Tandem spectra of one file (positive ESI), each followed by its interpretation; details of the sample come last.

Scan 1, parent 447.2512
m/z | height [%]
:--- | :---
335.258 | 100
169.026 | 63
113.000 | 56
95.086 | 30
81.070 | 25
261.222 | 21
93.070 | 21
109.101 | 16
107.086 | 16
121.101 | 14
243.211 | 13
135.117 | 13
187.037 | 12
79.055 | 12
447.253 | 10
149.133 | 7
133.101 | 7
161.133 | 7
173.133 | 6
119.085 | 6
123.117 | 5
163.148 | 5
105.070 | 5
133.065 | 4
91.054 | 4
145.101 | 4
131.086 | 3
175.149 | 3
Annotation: C22H40O7P+; most likely C22H39O7P as [M+H]+. No structure assigned. Class: Glycerophospholipids. Retention time: 305 s.
Peaks: 447.253 precursor; 335.258 C21H35O3+ loss of CH5O4P; 261.222 C18H29O+ loss of C4H11O6P; 243.211 C18H27+; 187.037 C4H12O6P+; 173.133 C13H17+; 169.026 C4H10O5P+; 163.148 C12H19+; 161.133 C12H17+; 149.133 C11H17+; 145.101 C11H13+; 135.117 C10H15+; 133.101 C10H13+; 133.065 C9H9O+; 123.117 C9H15+; 121.101 C9H13+; 119.085 C9H11+; 113.000 CH6O4P+; 109.101 C8H13+; 107.086 C8H11+; 105.070 C8H9+; 95.086 C7H11+; 93.070 C7H9+; 91.054 C7H7+; 81.070 C6H9+; 79.055 C6H7+
Chance of each structure for C22H39O7P [M+H]+: CCC=CCC=CCC=CCCCCCCCC(=O)OCC(O)COP(=O)(O)OC (in silico): 11%; CCC=CCC=CCC=CCCCCCCCC(=O)OC(CO)COP(=O)(O)OC (in silico): 4%; other: 85%

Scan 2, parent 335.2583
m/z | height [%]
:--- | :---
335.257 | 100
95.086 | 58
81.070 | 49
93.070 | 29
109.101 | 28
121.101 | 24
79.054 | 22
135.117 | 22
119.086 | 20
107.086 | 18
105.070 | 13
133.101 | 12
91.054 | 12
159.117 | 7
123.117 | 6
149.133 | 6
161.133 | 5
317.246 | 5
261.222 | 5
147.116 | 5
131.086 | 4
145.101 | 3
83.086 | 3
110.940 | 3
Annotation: The ion is C21H35O3+. Retention time: 305 s.
Peaks: 335.257 precursor; 261.222 C18H29O+ loss of C3H6O2; 161.133 C12H17+ loss of C9H18O3; 159.117 C12H15+ loss of C9H20O3; 149.133 C11H17+ loss of C10H18O3; 147.116 C11H15+ loss of C10H20O3; 145.101 C11H13+ loss of C10H22O3; 135.117 C10H15+; 133.101 C10H13+; 131.086 C10H11+; 123.117 C9H15+; 121.101 C9H13+; 119.086 C9H11+; 109.101 C8H13+; 107.086 C8H11+; 105.070 C8H9+; 95.086 C7H11+; 93.070 C7H9+; 91.054 C7H7+; 83.086 C6H11+; 81.070 C6H9+; 79.054 C6H7+

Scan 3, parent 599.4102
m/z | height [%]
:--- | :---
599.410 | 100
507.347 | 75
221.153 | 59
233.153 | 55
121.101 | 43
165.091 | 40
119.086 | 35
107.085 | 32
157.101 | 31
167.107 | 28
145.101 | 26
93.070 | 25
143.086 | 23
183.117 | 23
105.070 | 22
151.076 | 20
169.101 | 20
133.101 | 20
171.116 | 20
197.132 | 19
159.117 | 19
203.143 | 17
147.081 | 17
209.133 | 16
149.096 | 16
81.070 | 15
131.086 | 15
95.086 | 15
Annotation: The ion is C40H55O4+. Class: Prenol lipids. Retention time: 306 s.
Peaks: 599.410 precursor; 507.347 C33H47O4+ loss of C7H8; 233.153 C15H21O2+; 221.153 C14H21O2+; 209.133 C16H17+; 203.143 C14H19O+; 197.132 C15H17+; 183.117 C14H15+; 171.116 C13H15+; 169.101 C13H13+; 167.107 C10H15O2+; 165.091 C10H13O2+; 159.117 C12H15+; 157.101 C12H13+; 151.076 C9H11O2+; 149.096 C10H13O+; 147.081 C10H11O+; 145.101 C11H13+; 143.086 C11H11+; 133.101 C10H13+; 131.086 C10H11+; 121.101 C9H13+; 119.086 C9H11+; 107.085 C8H11+; 105.070 C8H9+; 95.086 C7H11+; 93.070 C7H9+; 81.070 C6H9+

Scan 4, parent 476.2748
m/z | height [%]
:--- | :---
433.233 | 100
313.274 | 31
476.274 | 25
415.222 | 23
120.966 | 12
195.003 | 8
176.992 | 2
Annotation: LPE 16:0, C21H44NO7P, [M+Na]+ (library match). Branching and the place of the chain on the backbone are not determined. (lysophosphatidylethanolamine). Retention time: 306 s.
Peaks: 476.274 precursor; 433.233 C19H39NaO7P+ loss of C2H5N; 415.222 C19H37NaO6P+ loss of C2H7NO; 313.274 C19H37O3+ loss of C2H7NNaO4P; 195.003 C3H9NaO6P+; 176.992 C3H7NaO5P+

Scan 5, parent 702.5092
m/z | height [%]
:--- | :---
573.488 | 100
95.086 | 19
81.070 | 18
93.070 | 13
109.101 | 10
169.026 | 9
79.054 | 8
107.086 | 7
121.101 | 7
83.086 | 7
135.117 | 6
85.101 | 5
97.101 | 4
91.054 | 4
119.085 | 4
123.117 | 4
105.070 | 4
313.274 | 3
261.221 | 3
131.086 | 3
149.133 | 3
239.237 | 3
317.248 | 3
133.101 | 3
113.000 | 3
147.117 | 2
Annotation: The ion is C38H73NO8P+. Class: Glycerophospholipids. Retention time: 308 s.
Peaks: 573.488 C37H65O4+ loss of CH8NO4P; 169.026 C4H10O5P+; 135.117 C10H15+; 121.101 C9H13+; 119.085 C9H11+; 109.101 C8H13+; 107.086 C8H11+; 97.101 C7H13+; 95.086 C7H11+; 93.070 C7H9+; 91.054 C7H7+; 85.101 C6H13+; 83.086 C6H11+; 81.070 C6H9+; 79.054 C6H7+

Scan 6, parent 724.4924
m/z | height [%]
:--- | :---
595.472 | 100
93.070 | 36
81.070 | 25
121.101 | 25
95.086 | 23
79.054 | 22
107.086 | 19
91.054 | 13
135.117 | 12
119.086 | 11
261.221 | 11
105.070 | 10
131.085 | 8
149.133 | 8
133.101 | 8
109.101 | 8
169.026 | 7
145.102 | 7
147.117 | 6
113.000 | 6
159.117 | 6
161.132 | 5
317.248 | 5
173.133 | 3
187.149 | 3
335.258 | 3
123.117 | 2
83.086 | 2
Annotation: The ion is C38H72NNaO8P+. Another ion of the same compound would help confirm this. Retention time: 308 s.
Peaks: 317.248 C21H33O2+; 261.221 C18H29O+; 161.132 C12H17+; 159.117 C12H15+; 149.133 C11H17+; 147.117 C11H15+; 145.102 C11H13+; 135.117 C10H15+; 133.101 C10H13+; 131.085 C10H11+; 121.101 C9H13+; 119.086 C9H11+; 109.101 C8H13+; 107.086 C8H11+; 105.070 C8H9+; 95.086 C7H11+; 93.070 C7H9+; 91.054 C7H7+; 81.070 C6H9+; 79.054 C6H7+

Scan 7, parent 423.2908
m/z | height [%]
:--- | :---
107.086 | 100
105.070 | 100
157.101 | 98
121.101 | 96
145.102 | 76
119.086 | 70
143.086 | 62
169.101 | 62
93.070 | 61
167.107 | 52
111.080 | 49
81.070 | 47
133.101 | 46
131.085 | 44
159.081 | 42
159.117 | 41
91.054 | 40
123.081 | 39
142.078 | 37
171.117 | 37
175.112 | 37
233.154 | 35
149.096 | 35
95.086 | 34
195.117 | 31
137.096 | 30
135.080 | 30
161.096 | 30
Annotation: C28H39O3+; most likely C28H38O3 as [M+H]+. No structure assigned. Retention time: 311 s.
Peaks: 233.154 C15H21O2+ loss of C13H18O; 195.117 C15H15+; 175.112 C12H15O+; 171.117 C13H15+; 169.101 C13H13+; 167.107 C10H15O2+; 161.096 C11H13O+; 159.117 C12H15+; 159.081 C11H11O+; 157.101 C12H13+; 149.096 C10H13O+; 145.102 C11H13+; 143.086 C11H11+; 142.078 C11H10+•; 137.096 C9H13O+; 135.080 C9H11O+; 133.101 C10H13+; 131.085 C10H11+; 123.081 C8H11O+; 121.101 C9H13+; 119.086 C9H11+; 111.080 C7H11O+; 107.086 C8H11+; 105.070 C8H9+; 95.086 C7H11+; 93.070 C7H9+; 91.054 C7H7+; 81.070 C6H9+

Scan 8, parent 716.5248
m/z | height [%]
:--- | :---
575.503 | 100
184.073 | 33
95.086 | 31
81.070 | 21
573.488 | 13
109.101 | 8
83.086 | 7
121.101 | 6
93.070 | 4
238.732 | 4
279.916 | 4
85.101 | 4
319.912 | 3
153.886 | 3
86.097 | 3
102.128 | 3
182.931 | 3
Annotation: The ion is C39H75NO8P+. Class: Glycerophospholipids. Retention time: 314 s.
Peaks: 575.503 C37H67O4+ loss of C2H8NO4P; 573.488 C37H65O4+ loss of C2H10NO4P; 184.073 C5H15NO4P+; 121.101 C9H13+; 109.101 C8H13+; 95.086 C7H11+; 93.070 C7H9+; 83.086 C6H11+; 81.070 C6H9+

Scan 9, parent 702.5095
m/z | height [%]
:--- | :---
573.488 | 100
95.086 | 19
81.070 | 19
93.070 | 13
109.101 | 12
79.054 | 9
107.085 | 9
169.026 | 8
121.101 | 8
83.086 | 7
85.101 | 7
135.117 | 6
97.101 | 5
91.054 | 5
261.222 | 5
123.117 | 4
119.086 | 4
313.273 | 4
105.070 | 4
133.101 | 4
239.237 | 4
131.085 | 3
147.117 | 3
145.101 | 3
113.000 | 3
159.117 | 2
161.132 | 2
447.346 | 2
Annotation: The ion is C38H73NO8P+. Class: Glycerophospholipids. Retention time: 314 s.
Peaks: 573.488 C37H65O4+ loss of CH8NO4P; 261.222 C18H29O+; 169.026 C4H10O5P+; 135.117 C10H15+; 123.117 C9H15+; 121.101 C9H13+; 119.086 C9H11+; 109.101 C8H13+; 107.085 C8H11+; 97.101 C7H13+; 95.086 C7H11+; 93.070 C7H9+; 91.054 C7H7+; 85.101 C6H13+; 83.086 C6H11+; 81.070 C6H9+; 79.054 C6H7+

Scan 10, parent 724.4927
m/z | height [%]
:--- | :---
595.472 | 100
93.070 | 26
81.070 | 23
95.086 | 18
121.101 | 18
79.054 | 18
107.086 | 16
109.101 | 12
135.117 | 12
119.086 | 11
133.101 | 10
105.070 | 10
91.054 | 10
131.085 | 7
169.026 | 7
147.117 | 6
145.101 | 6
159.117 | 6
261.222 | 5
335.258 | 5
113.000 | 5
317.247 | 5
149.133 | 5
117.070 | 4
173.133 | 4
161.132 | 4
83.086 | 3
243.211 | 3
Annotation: The ion is C38H72NNaO8P+. Another ion of the same compound would help confirm this. Retention time: 314 s.
Peaks: 335.258 C21H35O3+; 317.247 C21H33O2+; 261.222 C18H29O+; 173.133 C13H17+; 161.132 C12H17+; 159.117 C12H15+; 149.133 C11H17+; 147.117 C11H15+; 145.101 C11H13+; 135.117 C10H15+; 133.101 C10H13+; 131.085 C10H11+; 121.101 C9H13+; 119.086 C9H11+; 117.070 C9H9+; 109.101 C8H13+; 107.086 C8H11+; 105.070 C8H9+; 95.086 C7H11+; 93.070 C7H9+; 91.054 C7H7+; 81.070 C6H9+; 79.054 C6H7+

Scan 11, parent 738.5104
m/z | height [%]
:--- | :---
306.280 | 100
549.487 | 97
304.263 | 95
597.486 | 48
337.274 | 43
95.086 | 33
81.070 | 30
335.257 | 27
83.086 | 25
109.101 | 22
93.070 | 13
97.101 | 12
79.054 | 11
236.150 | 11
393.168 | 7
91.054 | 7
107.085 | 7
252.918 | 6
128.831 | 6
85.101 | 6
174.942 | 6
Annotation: Fragments are those of a phosphatidylethanolamine. Mass fits PE 36:5, C41H72NO8P, as [M+H]+. Only the total of carbons and double bonds is known. Retention time: 315 s.
Peaks: 549.487 C35H65O4+ loss of C6H8NO4P; 393.168 C17H30O8P+; 337.274 C21H37O3+; 306.280 C20H36NO+; 304.263 C20H34NO+; 236.150 C10H22NO5+; 109.101 C8H13+; 107.085 C8H11+; 97.101 C7H13+; 95.086 C7H11+; 93.070 C7H9+; 91.054 C7H7+; 85.101 C6H13+; 83.086 C6H11+; 81.070 C6H9+; 79.054 C6H7+

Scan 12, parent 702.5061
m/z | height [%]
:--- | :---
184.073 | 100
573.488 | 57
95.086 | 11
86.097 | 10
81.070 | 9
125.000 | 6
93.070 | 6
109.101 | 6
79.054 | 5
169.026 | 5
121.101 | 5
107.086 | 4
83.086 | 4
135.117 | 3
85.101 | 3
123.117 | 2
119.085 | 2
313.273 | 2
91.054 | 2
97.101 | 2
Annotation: The ion is C38H73NO8P+. Retention time: 318 s.
Peaks: 573.488 C37H65O4+ loss of CH8NO4P; 184.073 C5H15NO4P+; 169.026 C4H10O5P+; 125.000 C2H6O4P+; 121.101 C9H13+; 109.101 C8H13+; 107.086 C8H11+; 95.086 C7H11+; 93.070 C7H9+; 86.097 C5H12N+; 83.086 C6H11+; 81.070 C6H9+; 79.054 C6H7+

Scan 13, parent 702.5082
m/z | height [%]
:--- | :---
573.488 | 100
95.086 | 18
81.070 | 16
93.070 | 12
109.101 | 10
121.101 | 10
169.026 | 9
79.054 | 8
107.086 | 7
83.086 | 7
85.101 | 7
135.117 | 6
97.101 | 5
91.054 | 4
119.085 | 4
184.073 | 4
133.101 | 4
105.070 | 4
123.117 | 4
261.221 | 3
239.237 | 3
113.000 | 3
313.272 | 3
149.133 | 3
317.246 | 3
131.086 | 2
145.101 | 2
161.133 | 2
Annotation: The ion is C38H73NO8P+. Class: Glycerophospholipids. Retention time: 321 s.
Peaks: 573.488 C37H65O4+ loss of CH8NO4P; 184.073 C5H15NO4P+; 169.026 C4H10O5P+; 135.117 C10H15+; 121.101 C9H13+; 119.085 C9H11+; 109.101 C8H13+; 107.086 C8H11+; 97.101 C7H13+; 95.086 C7H11+; 93.070 C7H9+; 91.054 C7H7+; 85.101 C6H13+; 83.086 C6H11+; 81.070 C6H9+; 79.054 C6H7+

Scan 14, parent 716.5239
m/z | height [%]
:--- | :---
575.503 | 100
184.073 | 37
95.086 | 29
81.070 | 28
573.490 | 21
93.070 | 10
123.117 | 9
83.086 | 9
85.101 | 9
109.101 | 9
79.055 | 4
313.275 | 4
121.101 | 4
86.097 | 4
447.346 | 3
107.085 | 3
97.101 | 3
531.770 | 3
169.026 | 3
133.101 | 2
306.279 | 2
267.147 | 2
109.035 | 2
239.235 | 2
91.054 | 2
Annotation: The ion is C39H75NO8P+. Class: Glycerophospholipids. Retention time: 321 s.
Peaks: 575.503 C37H67O4+ loss of C2H8NO4P; 573.490 C37H65O4+ loss of C2H10NO4P; 184.073 C5H15NO4P+; 123.117 C9H15+; 109.101 C8H13+; 95.086 C7H11+; 93.070 C7H9+; 85.101 C6H13+; 83.086 C6H11+; 81.070 C6H9+; 79.055 C6H7+

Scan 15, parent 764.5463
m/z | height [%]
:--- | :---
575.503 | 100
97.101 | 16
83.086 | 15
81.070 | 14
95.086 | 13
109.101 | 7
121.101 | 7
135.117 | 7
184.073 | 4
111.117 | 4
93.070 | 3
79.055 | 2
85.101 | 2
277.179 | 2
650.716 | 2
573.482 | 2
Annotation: PG 34:2, C40H75O10P, [M+NH4]+; phosphatidylglycerol (or its isomer BMP) by its class-specific fragments. Sum composition; the individual chains are not resolved. Retention time: 322 s.
Peaks: 575.503 C37H67O4+ loss of C3H12NO6P; 135.117 C10H15+; 121.101 C9H13+; 109.101 C8H13+; 97.101 C7H13+; 95.086 C7H11+; 83.086 C6H11+; 81.070 C6H9+

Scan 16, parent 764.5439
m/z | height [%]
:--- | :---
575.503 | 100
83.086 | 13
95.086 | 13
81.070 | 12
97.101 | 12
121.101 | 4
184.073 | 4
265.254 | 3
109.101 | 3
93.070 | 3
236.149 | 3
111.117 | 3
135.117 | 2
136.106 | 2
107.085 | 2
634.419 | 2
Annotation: Level 3: PG 34:2 | C40H75O10P | [M+NH4]+. Only the total of carbons and double bonds is known. Retention time: 323 s.
Peaks: 575.503 C37H67O4+ loss of C3H12NO6P; 97.101 C7H13+; 95.086 C7H11+; 83.086 C6H11+; 81.070 C6H9+

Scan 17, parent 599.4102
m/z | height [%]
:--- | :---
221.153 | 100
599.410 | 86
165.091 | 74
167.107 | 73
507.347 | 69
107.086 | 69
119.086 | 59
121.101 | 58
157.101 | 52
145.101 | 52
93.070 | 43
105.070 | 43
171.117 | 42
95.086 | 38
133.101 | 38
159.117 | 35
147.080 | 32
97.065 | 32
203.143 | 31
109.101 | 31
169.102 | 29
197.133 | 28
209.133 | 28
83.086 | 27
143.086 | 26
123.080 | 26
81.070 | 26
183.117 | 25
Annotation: The ion is C40H55O4+. Class: Prenol lipids. Retention time: 323 s.
Peaks: 599.410 precursor; 507.347 C33H47O4+ loss of C7H8; 221.153 C14H21O2+; 209.133 C16H17+; 203.143 C14H19O+; 197.133 C15H17+; 183.117 C14H15+; 171.117 C13H15+; 169.102 C13H13+; 167.107 C10H15O2+; 165.091 C10H13O2+; 159.117 C12H15+; 157.101 C12H13+; 147.080 C10H11O+; 145.101 C11H13+; 143.086 C11H11+; 133.101 C10H13+; 123.080 C8H11O+; 121.101 C9H13+; 119.086 C9H11+; 109.101 C8H13+; 107.086 C8H11+; 105.070 C8H9+; 97.065 C6H9O+; 95.086 C7H11+; 93.070 C7H9+; 83.086 C6H11+; 81.070 C6H9+

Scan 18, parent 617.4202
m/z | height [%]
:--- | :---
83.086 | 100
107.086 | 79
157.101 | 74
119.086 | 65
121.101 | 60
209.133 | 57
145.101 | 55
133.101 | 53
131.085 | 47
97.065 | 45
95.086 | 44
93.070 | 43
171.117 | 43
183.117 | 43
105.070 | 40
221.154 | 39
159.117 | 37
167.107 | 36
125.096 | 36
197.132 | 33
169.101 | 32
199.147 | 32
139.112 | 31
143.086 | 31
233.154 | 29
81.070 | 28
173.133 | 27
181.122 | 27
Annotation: Best ion formula, uncertain: C40H57O5+. Class: Prenol lipids. Retention time: 324 s.
Peaks: 233.154 C15H21O2+; 221.154 C14H21O2+; 209.133 C16H17+; 199.147 C15H19+; 197.132 C15H17+; 183.117 C14H15+; 181.122 C11H17O2+; 173.133 C13H17+; 171.117 C13H15+; 169.101 C13H13+; 167.107 C10H15O2+; 159.117 C12H15+; 157.101 C12H13+; 145.101 C11H13+; 143.086 C11H11+; 139.112 C9H15O+; 133.101 C10H13+; 131.085 C10H11+; 125.096 C8H13O+; 121.101 C9H13+; 119.086 C9H11+; 107.086 C8H11+; 105.070 C8H9+; 97.065 C6H9O+; 95.086 C7H11+; 93.070 C7H9+; 83.086 C6H11+; 81.070 C6H9+

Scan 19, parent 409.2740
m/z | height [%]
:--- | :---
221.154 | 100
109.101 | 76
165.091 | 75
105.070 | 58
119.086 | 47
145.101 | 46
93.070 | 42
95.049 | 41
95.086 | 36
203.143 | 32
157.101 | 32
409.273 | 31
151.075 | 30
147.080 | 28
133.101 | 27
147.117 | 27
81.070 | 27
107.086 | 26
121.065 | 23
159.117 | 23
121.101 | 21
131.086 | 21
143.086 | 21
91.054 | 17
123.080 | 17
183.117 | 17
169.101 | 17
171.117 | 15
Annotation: The ion is C27H37O3+. Class: Prenol lipids. Retention time: 324 s.
Peaks: 409.273 precursor; 221.154 C14H21O2+ loss of C13H16O; 203.143 C14H19O+; 183.117 C14H15+; 171.117 C13H15+; 169.101 C13H13+; 165.091 C10H13O2+; 159.117 C12H15+; 157.101 C12H13+; 151.075 C9H11O2+; 147.117 C11H15+; 147.080 C10H11O+; 145.101 C11H13+; 143.086 C11H11+; 133.101 C10H13+; 131.086 C10H11+; 123.080 C8H11O+; 121.101 C9H13+; 121.065 C8H9O+; 119.086 C9H11+; 109.101 C8H13+; 107.086 C8H11+; 105.070 C8H9+; 95.086 C7H11+; 95.049 C6H7O+; 93.070 C7H9+; 91.054 C7H7+; 81.070 C6H9+

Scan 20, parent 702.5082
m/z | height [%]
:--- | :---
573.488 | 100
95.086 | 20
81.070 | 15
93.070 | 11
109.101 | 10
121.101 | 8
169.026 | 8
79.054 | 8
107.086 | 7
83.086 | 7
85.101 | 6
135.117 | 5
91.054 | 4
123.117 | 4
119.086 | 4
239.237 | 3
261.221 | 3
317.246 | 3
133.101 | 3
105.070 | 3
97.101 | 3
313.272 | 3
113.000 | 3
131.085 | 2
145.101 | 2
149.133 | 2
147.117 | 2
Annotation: The ion is C38H73NO8P+. Class: Glycerophospholipids. Retention time: 327 s.
Peaks: 573.488 C37H65O4+ loss of CH8NO4P; 169.026 C4H10O5P+; 135.117 C10H15+; 121.101 C9H13+; 109.101 C8H13+; 107.086 C8H11+; 95.086 C7H11+; 93.070 C7H9+; 85.101 C6H13+; 83.086 C6H11+; 81.070 C6H9+; 79.054 C6H7+

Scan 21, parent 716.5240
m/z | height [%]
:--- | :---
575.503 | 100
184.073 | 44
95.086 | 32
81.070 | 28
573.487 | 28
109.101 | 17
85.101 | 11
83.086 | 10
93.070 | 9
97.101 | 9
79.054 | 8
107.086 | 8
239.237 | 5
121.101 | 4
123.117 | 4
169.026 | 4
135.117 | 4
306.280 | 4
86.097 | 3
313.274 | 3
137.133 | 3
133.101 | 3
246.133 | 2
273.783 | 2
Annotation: The ion is C39H75NO8P+. Class: Glycerophospholipids. Retention time: 328 s.
Peaks: 575.503 C37H67O4+ loss of C2H8NO4P; 573.487 C37H65O4+ loss of C2H10NO4P; 239.237 C16H31O+; 184.073 C5H15NO4P+; 123.117 C9H15+; 121.101 C9H13+; 109.101 C8H13+; 107.086 C8H11+; 97.101 C7H13+; 95.086 C7H11+; 93.070 C7H9+; 85.101 C6H13+; 83.086 C6H11+; 81.070 C6H9+; 79.054 C6H7+

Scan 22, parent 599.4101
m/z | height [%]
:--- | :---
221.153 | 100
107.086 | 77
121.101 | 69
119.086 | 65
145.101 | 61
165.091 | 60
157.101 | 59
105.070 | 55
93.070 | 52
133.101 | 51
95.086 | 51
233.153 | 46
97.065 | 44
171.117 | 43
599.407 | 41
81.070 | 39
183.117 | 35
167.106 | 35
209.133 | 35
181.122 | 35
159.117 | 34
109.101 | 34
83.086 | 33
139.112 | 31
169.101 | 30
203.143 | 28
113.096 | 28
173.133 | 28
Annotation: The ion is C40H55O4+. Class: Prenol lipids. Retention time: 329 s.
Peaks: 599.407 precursor; 233.153 C15H21O2+; 221.153 C14H21O2+; 209.133 C16H17+; 203.143 C14H19O+; 183.117 C14H15+; 181.122 C11H17O2+; 173.133 C13H17+; 171.117 C13H15+; 169.101 C13H13+; 167.106 C10H15O2+; 165.091 C10H13O2+; 159.117 C12H15+; 157.101 C12H13+; 145.101 C11H13+; 139.112 C9H15O+; 133.101 C10H13+; 121.101 C9H13+; 119.086 C9H11+; 113.096 C7H13O+; 109.101 C8H13+; 107.086 C8H11+; 105.070 C8H9+; 97.065 C6H9O+; 95.086 C7H11+; 93.070 C7H9+; 83.086 C6H11+; 81.070 C6H9+

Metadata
Sample origin: Cucumis melo
Instrument: Q Exactive
Material: leaf 3
Treatment: Pseudomonas 3610
Study: bacterized plants
Keywords: Bacterized plants
